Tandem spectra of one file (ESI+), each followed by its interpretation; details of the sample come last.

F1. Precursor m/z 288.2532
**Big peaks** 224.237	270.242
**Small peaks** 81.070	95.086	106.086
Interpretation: Ion C16H34NO3+, likely [M+H]+ of C16H33NO3; structure open. Eluted at 277 s.
Assigned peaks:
270.242 C16H32NO2+ (H2O lost)
224.237 C15H30N+ (CH2O2 + H2O lost)
106.086 C4H12NO2+
95.086 C7H11+
81.070 C6H9+
Chance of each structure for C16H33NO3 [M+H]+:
CCCCCCCCCCCCCC(O)C(N)C(=O)O (in silico) (15%)
other (85%)

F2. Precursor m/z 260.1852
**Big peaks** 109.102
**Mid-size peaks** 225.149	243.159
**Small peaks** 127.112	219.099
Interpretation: Ion formula C13H26NO4+; adduct and structure open. Eluted at 279 s.
Assigned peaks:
243.159 C13H23O4+ (NH3 lost)
225.149 C13H21O3+ (H2O + NH3 lost)
127.112 C8H15O+
109.102 C8H13+

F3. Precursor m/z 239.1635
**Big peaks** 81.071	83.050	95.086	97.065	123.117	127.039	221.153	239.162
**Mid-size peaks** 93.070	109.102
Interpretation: Ion formula C14H23O3+; adduct and structure open. Eluted at 295 s.
Assigned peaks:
239.162 precursor
221.153 C14H21O2+ (H2O lost)
127.039 C6H7O3+
123.117 C9H15+
109.102 C8H13+
97.065 C6H9O+
95.086 C7H11+
93.070 C7H9+
83.050 C5H7O+
81.071 C6H9+

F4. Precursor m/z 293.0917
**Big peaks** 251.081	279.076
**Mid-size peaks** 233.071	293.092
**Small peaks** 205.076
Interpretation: Ion C17H13N2O3+, likely [M+H]+ of C17H12N2O3; structure open. Eluted at 295 s.
Assigned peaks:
293.092 precursor
279.076 C16H11N2O3+ (CH2 lost)
251.081 C15H11N2O2+ (C2H2O lost)
233.071 C15H9N2O+ (C2H4O2 lost)
205.076 C14H9N2+ (C3H4O3 lost)
Chance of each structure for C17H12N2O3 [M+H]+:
methyl 1-(furan-3-yl)-9H-pyrido[3,4-b]indole-3-carboxylate, COC(=O)c1cc2c([nH]c3ccccc32)c(-c2ccoc2)n1 (38%)
methyl 1-(furan-2-yl)-9H-pyrido[3,4-b]indole-3-carboxylate, COC(=O)c1cc2c([nH]c3ccccc32)c(-c2ccco2)n1 (21%)
other (41%)

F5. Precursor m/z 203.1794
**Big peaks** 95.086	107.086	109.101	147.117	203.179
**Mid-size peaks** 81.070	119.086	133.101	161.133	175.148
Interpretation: Ion formula C15H23+; adduct and structure open. Eluted at 301 s.
Assigned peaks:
203.179 precursor
175.148 C13H19+ (C2H4 lost)
161.133 C12H17+ (C3H6 lost)
147.117 C11H15+ (C4H8 lost)
133.101 C10H13+ (C5H10 lost)
119.086 C9H11+ (C6H12 lost)
109.101 C8H13+ (C7H10 lost)
107.086 C8H11+ (C7H12 lost)
95.086 C7H11+
81.070 C6H9+

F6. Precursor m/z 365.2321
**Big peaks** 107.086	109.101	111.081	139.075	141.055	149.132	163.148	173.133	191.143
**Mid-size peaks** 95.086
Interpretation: Ion formula C21H33O5+; adduct and structure open. Eluted at 309 s.
Assigned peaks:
191.143 C13H19O+
173.133 C13H17+
163.148 C12H19+
149.132 C11H17+
141.055 C7H9O3+
139.075 C8H11O2+
111.081 C7H11O+
109.101 C8H13+
107.086 C8H11+
95.086 C7H11+

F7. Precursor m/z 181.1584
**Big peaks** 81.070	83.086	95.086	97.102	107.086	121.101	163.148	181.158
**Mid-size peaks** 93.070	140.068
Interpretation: Ion formula C12H21O+; adduct and structure open. Eluted at 327 s.
Assigned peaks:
181.158 precursor
163.148 C12H19+ (H2O lost)
121.101 C9H13+ (C3H8O lost)
107.086 C8H11+ (C4H10O lost)
97.102 C7H13+ (C5H8O lost)
95.086 C7H11+ (C5H10O lost)
93.070 C7H9+ (C5H12O lost)
83.086 C6H11+ (C6H10O lost)
81.070 C6H9+

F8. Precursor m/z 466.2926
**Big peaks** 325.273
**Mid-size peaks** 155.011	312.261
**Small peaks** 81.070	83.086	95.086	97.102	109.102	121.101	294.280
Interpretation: lysophosphatidylethanolamine; LPE 17:1; C22H44NO7P; [M+H]+. Double-bond position and branching are not determined. Eluted at 328 s.
Assigned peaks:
325.273 C20H37O3+
294.280 C19H36NO+
155.011 C3H8O5P+
121.101 C9H13+
109.102 C8H13+
97.102 C7H13+
95.086 C7H11+
83.086 C6H11+
81.070 C6H9+

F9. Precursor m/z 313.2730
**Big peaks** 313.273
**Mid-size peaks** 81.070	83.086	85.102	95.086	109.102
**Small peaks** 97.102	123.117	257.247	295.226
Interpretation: Ion formula C19H37O3+; adduct and structure open. Eluted at 330 s.
Assigned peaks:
313.273 precursor
257.247 C16H33O2+ (C3H4O lost)
123.117 C9H15+
109.102 C8H13+
97.102 C7H13+
95.086 C7H11+
85.102 C6H13+
83.086 C6H11+
81.070 C6H9+

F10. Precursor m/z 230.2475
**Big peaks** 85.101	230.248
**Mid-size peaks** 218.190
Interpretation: Ion formula C14H32NO+; adduct and structure open. Eluted at 336 s.
Assigned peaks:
230.248 precursor
85.101 C6H13+

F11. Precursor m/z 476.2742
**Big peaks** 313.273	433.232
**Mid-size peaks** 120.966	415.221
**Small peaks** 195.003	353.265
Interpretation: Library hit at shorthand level: LPE 16:0 | C21H44NO7P | [M+Na]+. Branching and the place of the chain on the backbone are not determined. Eluted at 337 s.
Assigned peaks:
433.232 C19H39NaO7P+ (C2H5N lost)
415.221 C19H37NaO6P+ (C2H7NO lost)
313.273 C19H37O3+
195.003 C3H9NaO6P+

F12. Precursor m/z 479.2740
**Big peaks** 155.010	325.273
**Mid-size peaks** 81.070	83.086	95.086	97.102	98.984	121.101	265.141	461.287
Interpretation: Ion formula C23H44O8P+; adduct and structure open. Eluted at 339 s.
Assigned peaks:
325.273 C20H37O3+
155.010 C3H8O5P+
121.101 C9H13+
98.984 H4O4P+
97.102 C7H13+
95.086 C7H11+
83.086 C6H11+
81.070 C6H9+

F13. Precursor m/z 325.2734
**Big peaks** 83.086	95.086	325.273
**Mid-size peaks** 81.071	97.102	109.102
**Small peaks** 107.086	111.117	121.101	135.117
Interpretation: Ion formula C20H37O3+; adduct and structure open. Possibly an in-source product of F12. Eluted at 341 s.
Assigned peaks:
325.273 precursor
135.117 C10H15+
121.101 C9H13+
111.117 C8H15+
109.102 C8H13+
107.086 C8H11+
97.102 C7H13+
95.086 C7H11+
83.086 C6H11+
81.071 C6H9+

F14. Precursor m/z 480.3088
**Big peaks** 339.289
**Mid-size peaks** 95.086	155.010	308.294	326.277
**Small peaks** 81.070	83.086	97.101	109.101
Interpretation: Lipid: LPE 18:1 (C23H46NO7P, [M+H]+). Double-bond position and branching are not determined. Eluted at 345 s.
Assigned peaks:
339.289 C21H39O3+
308.294 C20H38NO+
155.010 C3H8O5P+
109.101 C8H13+
97.101 C7H13+
95.086 C7H11+
83.086 C6H11+
81.070 C6H9+

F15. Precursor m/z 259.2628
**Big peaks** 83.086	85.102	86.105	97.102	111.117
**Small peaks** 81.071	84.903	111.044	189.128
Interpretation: Ion C16H35O2+, likely [M+H]+ of C16H34O2; structure open. Eluted at 353 s.
Assigned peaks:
111.117 C8H15+
97.102 C7H13+
85.102 C6H13+
83.086 C6H11+
81.071 C6H9+
Chance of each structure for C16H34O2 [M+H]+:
1,16-Hexadecanediol, OCCCCCCCCCCCCCCCCO (14%)
hexadecane-1,15-diol, CC(O)CCCCCCCCCCCCCCO (5%)
hexadecane-1,9-diol, CCCCCCCC(O)CCCCCCCCO (in silico) (4%)
hexadecane-1,12-diol, CCCCC(O)CCCCCCCCCCCO (4%)
hexadecane-1,6-diol, CCCCCCCCCCC(O)CCCCCO (in silico) (3%)
other (70%)

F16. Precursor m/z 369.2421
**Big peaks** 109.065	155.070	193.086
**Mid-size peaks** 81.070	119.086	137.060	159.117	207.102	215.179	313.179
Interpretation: Ion formula C24H33O3+; adduct and structure open. Eluted at 354 s.
Assigned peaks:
313.179 C20H25O3+ (C4H8 lost)
215.179 C16H23+
207.102 C12H15O3+
193.086 C11H13O3+
159.117 C12H15+
155.070 C8H11O3+
137.060 C8H9O2+
119.086 C9H11+
109.065 C7H9O+
81.070 C6H9+

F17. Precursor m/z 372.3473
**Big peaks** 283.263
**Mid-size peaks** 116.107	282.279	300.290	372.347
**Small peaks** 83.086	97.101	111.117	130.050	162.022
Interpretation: Ion C22H46NO3+, likely [M+H]+ of C22H45NO3; structure open. Eluted at 362 s.
Assigned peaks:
372.347 precursor
300.290 C18H38NO2+ (C4H8O lost)
283.263 C18H35O2+ (C4H11NO lost)
282.279 C18H36NO+ (C4H10O2 lost)
116.107 C6H14NO+
111.117 C8H15+
97.101 C7H13+
83.086 C6H11+

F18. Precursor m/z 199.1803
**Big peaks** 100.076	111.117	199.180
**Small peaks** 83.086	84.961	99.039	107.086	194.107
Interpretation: Ion formula C11H23N2O+; adduct and structure open. Another ion of the same compound would help confirm this. Eluted at 363 s.
Assigned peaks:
199.180 precursor
111.117 C8H15+ (C3H8N2O lost)
107.086 C8H11+ (C3H12N2O lost)
100.076 C5H10NO+ (C6H13N lost)
83.086 C6H11+

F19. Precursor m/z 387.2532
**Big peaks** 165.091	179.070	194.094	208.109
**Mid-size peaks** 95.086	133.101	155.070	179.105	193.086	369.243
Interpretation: Ion formula probably C24H35O4+. Eluted at 364 s.
Assigned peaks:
369.243 C24H33O3+ (H2O lost)
208.109 C12H16O3+•
194.094 C11H14O3+•
193.086 C11H13O3+
179.070 C10H11O3+
165.091 C10H13O2+
155.070 C8H11O3+
133.101 C10H13+
95.086 C7H11+

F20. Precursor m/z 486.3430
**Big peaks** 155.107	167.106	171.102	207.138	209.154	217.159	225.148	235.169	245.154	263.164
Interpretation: Ion C26H48NO7+, likely [M+NH4]+ of C26H44O7; structure open. Eluted at 364 s.
Assigned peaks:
263.164 C16H23O3+
245.154 C16H21O2+
235.169 C15H23O2+
225.148 C13H21O3+
217.159 C15H21O+
209.154 C13H21O2+
207.138 C13H19O2+
171.102 C9H15O3+
167.106 C10H15O2+
155.107 C9H15O2+

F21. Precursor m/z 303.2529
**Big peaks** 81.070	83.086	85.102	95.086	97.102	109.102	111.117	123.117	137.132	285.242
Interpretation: Level 3: C17H34O4 | [M+H]+ | MG 14:0 or isomer. The spectrum gives chain length, not branching or attachment site. Eluted at 373 s.
Assigned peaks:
285.242 C17H33O3+ (H2O lost)
137.132 C10H17+
123.117 C9H15+
111.117 C8H15+
109.102 C8H13+
97.102 C7H13+
95.086 C7H11+
85.102 C6H13+
83.086 C6H11+
81.070 C6H9+

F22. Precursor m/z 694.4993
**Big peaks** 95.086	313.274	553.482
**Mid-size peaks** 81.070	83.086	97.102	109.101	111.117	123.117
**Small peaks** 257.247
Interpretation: Ion formula C36H73NO9P+; adduct and structure open. Eluted at 373 s.
Assigned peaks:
553.482 C34H65O5+
313.274 C19H37O3+
257.247 C16H33O2+
123.117 C9H15+
111.117 C8H15+
109.101 C8H13+
97.102 C7H13+
95.086 C7H11+
83.086 C6H11+
81.070 C6H9+

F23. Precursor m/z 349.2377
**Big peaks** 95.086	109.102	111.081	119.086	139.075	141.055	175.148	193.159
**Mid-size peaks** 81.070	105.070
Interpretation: Ion C21H33O4+, likely [M+H]+ of C21H32O4; structure open. Eluted at 375 s.
Assigned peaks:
193.159 C13H21O+
175.148 C13H19+
141.055 C7H9O3+
139.075 C8H11O2+
119.086 C9H11+
111.081 C7H11O+
109.102 C8H13+
105.070 C8H9+
95.086 C7H11+
81.070 C6H9+

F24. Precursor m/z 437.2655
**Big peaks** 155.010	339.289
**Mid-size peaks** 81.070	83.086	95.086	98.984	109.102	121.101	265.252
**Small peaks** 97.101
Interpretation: [M+H]+ of LPA 18:1, C21H41O7P; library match, given at the level the spectrum supports. Eluted at 376 s.
Assigned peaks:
265.252 C18H33O+
155.010 C3H8O5P+
121.101 C9H13+
109.102 C8H13+
98.984 H4O4P+
97.101 C7H13+
95.086 C7H11+
83.086 C6H11+
81.070 C6H9+

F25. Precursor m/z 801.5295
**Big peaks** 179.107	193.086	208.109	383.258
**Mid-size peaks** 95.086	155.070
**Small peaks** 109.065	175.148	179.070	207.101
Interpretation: Ion formula C50H73O8+; adduct and structure open. Class: Prenol lipids. Another ion of the same compound would help confirm this. Eluted at 380 s.
Assigned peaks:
383.258 C25H35O3+
208.109 C12H16O3+•
207.101 C12H15O3+
193.086 C11H13O3+
179.107 C11H15O2+
179.070 C10H11O3+
175.148 C13H19+
155.070 C8H11O3+
109.065 C7H9O+
95.086 C7H11+

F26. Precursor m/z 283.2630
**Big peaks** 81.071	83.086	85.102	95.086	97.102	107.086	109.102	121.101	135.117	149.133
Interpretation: Ion formula C18H35O2+; adduct and structure open. Eluted at 381 s.
Assigned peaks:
149.133 C11H17+
135.117 C10H15+
121.101 C9H13+
109.102 C8H13+
107.086 C8H11+
97.102 C7H13+
95.086 C7H11+
85.102 C6H13+
83.086 C6H11+
81.071 C6H9+

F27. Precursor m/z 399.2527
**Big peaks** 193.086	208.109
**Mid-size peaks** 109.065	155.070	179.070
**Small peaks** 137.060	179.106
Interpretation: Ion formula probably C25H35O4+. Eluted at 381 s.
Assigned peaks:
208.109 C12H16O3+•
193.086 C11H13O3+
179.106 C11H15O2+
179.070 C10H11O3+
155.070 C8H11O3+
137.060 C8H9O2+
109.065 C7H9O+

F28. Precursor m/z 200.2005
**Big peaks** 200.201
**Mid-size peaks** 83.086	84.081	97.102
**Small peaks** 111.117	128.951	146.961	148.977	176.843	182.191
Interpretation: Ion C12H26NO+, likely [M+H]+ of C12H25NO; structure open. Eluted at 384 s.
Assigned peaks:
200.201 precursor
182.191 C12H24N+ (H2O lost)
111.117 C8H15+ (C4H11NO lost)
97.102 C7H13+
84.081 C5H10N+
83.086 C6H11+

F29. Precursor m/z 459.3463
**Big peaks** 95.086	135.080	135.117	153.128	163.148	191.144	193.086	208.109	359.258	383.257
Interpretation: Ion formula C29H47O4+; adduct and structure open. Eluted at 386 s.
Assigned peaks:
359.258 C23H35O3+
208.109 C12H16O3+•
193.086 C11H13O3+
191.144 C13H19O+
163.148 C12H19+
153.128 C10H17O+
135.117 C10H15+
135.080 C9H11O+
95.086 C7H11+

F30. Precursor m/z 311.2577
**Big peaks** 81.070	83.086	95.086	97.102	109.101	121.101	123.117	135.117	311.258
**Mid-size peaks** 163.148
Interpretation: Ion formula C19H35O3+; adduct and structure open. Eluted at 388 s.
Assigned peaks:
311.258 precursor
163.148 C12H19+
135.117 C10H15+
123.117 C9H15+
121.101 C9H13+
109.101 C8H13+
97.102 C7H13+
95.086 C7H11+
83.086 C6H11+
81.070 C6H9+

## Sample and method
Species: Streptomyces albus
Acquired on: Q Exactive
Study design: Streptomyces albus ATCC 21838 was grown on ISP2 agar and extracted with butanol and methanol to profile its metabolites.
Preparation in this study: Grown on ISP2 agar for 6 days; extracted with butanol or methanol; analysed on a Q Exactive.
Time: 6 days
Medium: ISP2 agar
Strain: ATCC 21838
Data set: Streptomyces albus ATCC 21838
